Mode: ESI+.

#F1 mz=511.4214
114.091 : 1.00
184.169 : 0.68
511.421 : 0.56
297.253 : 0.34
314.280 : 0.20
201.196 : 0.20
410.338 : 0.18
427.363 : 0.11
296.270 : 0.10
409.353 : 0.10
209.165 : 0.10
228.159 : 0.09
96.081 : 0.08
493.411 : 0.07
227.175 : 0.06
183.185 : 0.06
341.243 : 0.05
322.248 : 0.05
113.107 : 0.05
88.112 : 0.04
Ion C28H55N4O4+, likely [M+H]+ of C28H54N4O4; structure open. Confidence 0.99. Elutes at 254 s.
Peaks: 88.112 C5H14N+; 96.081 C6H10N+; 113.107 C6H13N2+; 114.091 C6H12NO+; 183.185 C11H23N2+; 184.169 C11H22NO+; 201.196 C11H25N2O+; 209.165 C12H21N2O+; 227.175 C12H23N2O2+; 228.159 C12H22NO3+; 296.270 C17H34N3O+; 297.253 C17H33N2O2+; 314.280 C17H36N3O2+; 322.248 C18H32N3O2+; 341.243 C18H33N2O4+; 409.353 C23H45N4O2+; 410.338 C23H44N3O3+; 427.363 C23H47N4O3+; 493.411 C28H53N4O3+; 511.421 C28H55N4O4+ precursor

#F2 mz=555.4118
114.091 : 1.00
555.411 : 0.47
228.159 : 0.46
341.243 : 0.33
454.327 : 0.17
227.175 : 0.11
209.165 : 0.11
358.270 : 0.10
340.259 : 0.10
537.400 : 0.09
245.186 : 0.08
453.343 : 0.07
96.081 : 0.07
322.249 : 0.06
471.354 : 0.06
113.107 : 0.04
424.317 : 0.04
Ion C29H55N4O6+, likely [M+H]+ of C29H54N4O6; structure open. Confidence 0.92. Elutes at 214 s.
Peaks: 96.081 C6H10N+; 113.107 C6H13N2+; 114.091 C6H12NO+; 209.165 C12H21N2O+; 227.175 C12H23N2O2+; 228.159 C12H22NO3+; 245.186 C12H25N2O3+; 322.249 C18H32N3O2+; 340.259 C18H34N3O3+; 341.243 C18H33N2O4+; 358.270 C18H36N3O4+; 424.317 C23H42N3O4+; 453.343 C24H45N4O4+; 454.327 C24H44N3O5+; 471.354 C24H47N4O5+; 537.400 C29H53N4O5+; 555.411 C29H55N4O6+ precursor
Ranked candidates for C29H54N4O6 [M+H]+: CCCCC(=O)NCCCCCC(=O)NCCCCCC(=O)NCCCCCC(=O)NCCCCCC(=O)O (in silico) 0.16; other 0.84

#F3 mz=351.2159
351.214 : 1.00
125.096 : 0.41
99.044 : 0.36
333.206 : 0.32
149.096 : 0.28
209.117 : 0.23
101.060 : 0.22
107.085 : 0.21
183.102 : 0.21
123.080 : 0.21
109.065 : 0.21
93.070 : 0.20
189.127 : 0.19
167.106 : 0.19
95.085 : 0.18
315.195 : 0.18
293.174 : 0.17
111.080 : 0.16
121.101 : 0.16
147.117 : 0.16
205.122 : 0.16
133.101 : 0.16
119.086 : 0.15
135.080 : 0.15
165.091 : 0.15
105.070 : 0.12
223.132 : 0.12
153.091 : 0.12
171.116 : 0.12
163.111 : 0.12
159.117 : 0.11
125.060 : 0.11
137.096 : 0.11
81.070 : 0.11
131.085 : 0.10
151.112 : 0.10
Not annotated. Elutes at 246 s.

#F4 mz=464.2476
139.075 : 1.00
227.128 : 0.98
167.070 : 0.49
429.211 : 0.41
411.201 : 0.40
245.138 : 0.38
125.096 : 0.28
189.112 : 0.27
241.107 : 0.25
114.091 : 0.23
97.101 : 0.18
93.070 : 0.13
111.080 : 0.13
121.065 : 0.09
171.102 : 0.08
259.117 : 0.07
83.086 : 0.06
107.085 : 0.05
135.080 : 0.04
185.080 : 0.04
Ion formula C21H38NO10+; adduct and structure open. Confidence 0.99. Elutes at 229 s.
Peaks: 83.086 C6H11+; 93.070 C7H9+; 97.101 C7H13+; 107.085 C8H11+; 111.080 C7H11O+; 121.065 C8H9O+; 135.080 C9H11O+; 139.075 C8H11O2+; 167.070 C9H11O3+; 171.102 C9H15O3+; 185.080 C9H13O4+; 189.112 C9H17O4+; 227.128 C12H19O4+; 241.107 C12H17O5+; 245.138 C12H21O5+; 259.117 C12H19O6+; 411.201 C21H31O8+; 429.211 C21H33O9+

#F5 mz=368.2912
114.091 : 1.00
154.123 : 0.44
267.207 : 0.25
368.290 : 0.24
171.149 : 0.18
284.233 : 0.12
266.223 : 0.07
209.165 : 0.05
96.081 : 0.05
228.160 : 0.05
Ion formula C20H38N3O3+; adduct and structure open. Likely class: Fatty Acyls. Confidence 0.98. Elutes at 209 s.
Peaks: 96.081 C6H10N+; 114.091 C6H12NO+; 154.123 C9H16NO+; 171.149 C9H19N2O+; 209.165 C12H21N2O+; 228.160 C12H22NO3+; 266.223 C15H28N3O+; 267.207 C15H27N2O2+; 284.233 C15H30N3O2+; 368.290 C20H38N3O3+ precursor

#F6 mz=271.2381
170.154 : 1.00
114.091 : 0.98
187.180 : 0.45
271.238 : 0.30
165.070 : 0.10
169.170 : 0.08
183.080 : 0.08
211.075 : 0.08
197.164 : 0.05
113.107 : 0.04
Ion C15H31N2O2+, likely [M+H]+ of C15H30N2O2; structure open. Confidence 0.96. Elutes at 230 s.
Peaks: 113.107 C6H13N2+; 114.091 C6H12NO+; 169.170 C10H21N2+; 170.154 C10H20NO+; 187.180 C10H23N2O+; 197.164 C11H21N2O+; 271.238 C15H31N2O2+ precursor
Ranked candidates for C15H30N2O2 [M+H]+: CC(C)CNC(=O)CCCCCNC(=O)CC(C)C (in silico) 0.08; CCCCNC(=O)CCCCCNC(=O)CCCC (in silico) 0.04; other 0.88

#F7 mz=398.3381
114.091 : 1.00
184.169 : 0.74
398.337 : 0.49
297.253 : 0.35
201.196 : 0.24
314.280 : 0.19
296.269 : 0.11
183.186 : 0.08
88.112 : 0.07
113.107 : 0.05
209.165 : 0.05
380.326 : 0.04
Ion C22H44N3O3+, likely [M+H]+ of C22H43N3O3; structure open. Likely class: Fatty Acyls. Confidence 0.96. Elutes at 254 s.
Peaks: 88.112 C5H14N+; 113.107 C6H13N2+; 114.091 C6H12NO+; 183.186 C11H23N2+; 184.169 C11H22NO+; 201.196 C11H25N2O+; 209.165 C12H21N2O+; 296.269 C17H34N3O+; 297.253 C17H33N2O2+; 314.280 C17H36N3O2+; 380.326 C22H42N3O2+; 398.337 C22H44N3O3+ precursor

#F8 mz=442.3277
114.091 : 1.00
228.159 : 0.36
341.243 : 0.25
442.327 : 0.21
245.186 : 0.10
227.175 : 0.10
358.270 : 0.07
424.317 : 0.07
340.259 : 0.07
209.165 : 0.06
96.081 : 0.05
Ion C23H44N3O5+, likely [M+H]+ of C23H43N3O5; structure open. Confidence 0.84. Elutes at 208 s.
Peaks: 96.081 C6H10N+; 114.091 C6H12NO+; 209.165 C12H21N2O+; 227.175 C12H23N2O2+; 228.159 C12H22NO3+; 245.186 C12H25N2O3+; 340.259 C18H34N3O3+; 341.243 C18H33N2O4+; 358.270 C18H36N3O4+; 424.317 C23H42N3O4+; 442.327 C23H44N3O5+ precursor

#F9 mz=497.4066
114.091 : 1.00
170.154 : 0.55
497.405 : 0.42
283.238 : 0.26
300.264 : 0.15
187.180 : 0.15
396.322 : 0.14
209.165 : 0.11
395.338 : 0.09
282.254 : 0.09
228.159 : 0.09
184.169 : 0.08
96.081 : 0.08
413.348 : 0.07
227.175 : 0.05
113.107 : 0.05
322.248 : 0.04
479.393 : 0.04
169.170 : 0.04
Ion C27H53N4O4+, likely [M+H]+ of C27H52N4O4; structure open. Likely class: Fatty Acyls. Confidence 0.96. Elutes at 237 s.
Peaks: 96.081 C6H10N+; 113.107 C6H13N2+; 114.091 C6H12NO+; 169.170 C10H21N2+; 170.154 C10H20NO+; 184.169 C11H22NO+; 187.180 C10H23N2O+; 209.165 C12H21N2O+; 227.175 C12H23N2O2+; 228.159 C12H22NO3+; 282.254 C16H32N3O+; 283.238 C16H31N2O2+; 300.264 C16H34N3O2+; 322.248 C18H32N3O2+; 395.338 C22H43N4O2+; 396.322 C22H42N3O3+; 413.348 C22H45N4O3+; 497.405 C27H53N4O4+ precursor

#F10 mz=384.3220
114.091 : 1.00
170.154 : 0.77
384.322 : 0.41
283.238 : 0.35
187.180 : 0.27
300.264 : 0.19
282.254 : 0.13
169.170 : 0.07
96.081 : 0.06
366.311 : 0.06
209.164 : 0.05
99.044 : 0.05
Ion C21H42N3O3+, likely [M+H]+ of C21H41N3O3; structure open. Confidence 0.99. Elutes at 234 s.
Peaks: 96.081 C6H10N+; 99.044 C5H7O2+; 114.091 C6H12NO+; 169.170 C10H21N2+; 170.154 C10H20NO+; 187.180 C10H23N2O+; 209.164 C12H21N2O+; 282.254 C16H32N3O+; 283.238 C16H31N2O2+; 300.264 C16H34N3O2+; 366.311 C21H40N3O2+; 384.322 C21H42N3O3+ precursor

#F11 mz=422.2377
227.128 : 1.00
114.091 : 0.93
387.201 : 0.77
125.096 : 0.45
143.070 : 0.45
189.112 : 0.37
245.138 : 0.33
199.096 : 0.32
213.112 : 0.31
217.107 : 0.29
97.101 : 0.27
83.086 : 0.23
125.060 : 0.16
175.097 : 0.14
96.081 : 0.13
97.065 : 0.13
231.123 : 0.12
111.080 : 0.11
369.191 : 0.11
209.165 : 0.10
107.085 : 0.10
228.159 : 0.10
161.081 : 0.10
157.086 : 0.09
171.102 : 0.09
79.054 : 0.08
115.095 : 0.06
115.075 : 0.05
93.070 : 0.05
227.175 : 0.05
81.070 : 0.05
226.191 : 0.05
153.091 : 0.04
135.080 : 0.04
Ion formula C19H36NO9+; adduct and structure open. Confidence 1.00. Elutes at 233 s.
Peaks: 79.054 C6H7+; 81.070 C6H9+; 83.086 C6H11+; 93.070 C7H9+; 97.065 C6H9O+; 97.101 C7H13+; 107.085 C8H11+; 111.080 C7H11O+; 115.075 C6H11O2+; 125.060 C7H9O2+; 135.080 C9H11O+; 143.070 C7H11O3+; 153.091 C9H13O2+; 157.086 C8H13O3+; 161.081 C7H13O4+; 171.102 C9H15O3+; 175.097 C8H15O4+; 189.112 C9H17O4+; 199.096 C10H15O4+; 213.112 C11H17O4+; 217.107 C10H17O5+; 227.128 C12H19O4+; 228.159 C12H22NO3+; 231.123 C11H19O5+; 245.138 C12H21O5+; 369.191 C19H29O7+; 387.201 C19H31O8+

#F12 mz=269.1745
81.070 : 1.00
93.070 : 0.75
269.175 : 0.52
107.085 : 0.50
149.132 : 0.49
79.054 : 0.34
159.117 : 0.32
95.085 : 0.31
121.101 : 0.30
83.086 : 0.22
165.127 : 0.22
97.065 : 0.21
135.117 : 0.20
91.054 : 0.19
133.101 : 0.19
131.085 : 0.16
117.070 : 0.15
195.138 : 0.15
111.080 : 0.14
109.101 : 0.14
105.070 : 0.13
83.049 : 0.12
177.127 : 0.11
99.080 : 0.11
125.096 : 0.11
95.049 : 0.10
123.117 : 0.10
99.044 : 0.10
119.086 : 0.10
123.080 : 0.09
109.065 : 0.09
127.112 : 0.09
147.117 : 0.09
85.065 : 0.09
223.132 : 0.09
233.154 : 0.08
Level 3: related to the [M+H-H2O]+ ion of Dodecanedioic acid, O=C(O)CCCCCCCCCCC(=O)O, with +C3H4O (+56.0262 Da). That gives C15H25O4+. The scaffold is a hypothesis. Elutes at 238 s.
Peaks: 79.054 C6H7+; 81.070 C6H9+; 83.049 C5H7O+; 83.086 C6H11+; 85.065 C5H9O+; 91.054 C7H7+; 93.070 C7H9+; 95.085 C7H11+; 97.065 C6H9O+; 99.080 C6H11O+; 105.070 C8H9+; 107.085 C8H11+; 109.101 C8H13+; 111.080 C7H11O+; 117.070 C9H9+; 121.101 C9H13+; 123.080 C8H11O+; 123.117 C9H15+; 127.112 C8H15O+; 131.085 C10H11+; 133.101 C10H13+; 135.117 C10H15+; 149.132 C11H17+; 159.117 C12H15+; 165.127 C11H17O+; 177.127 C12H17O+; 269.175 C15H25O4+ precursor

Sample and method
Source given for the study: Homo sapiens
Instrument: Q Exactive
This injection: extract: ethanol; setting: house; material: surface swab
Study: Homechem LCMS data
Accession: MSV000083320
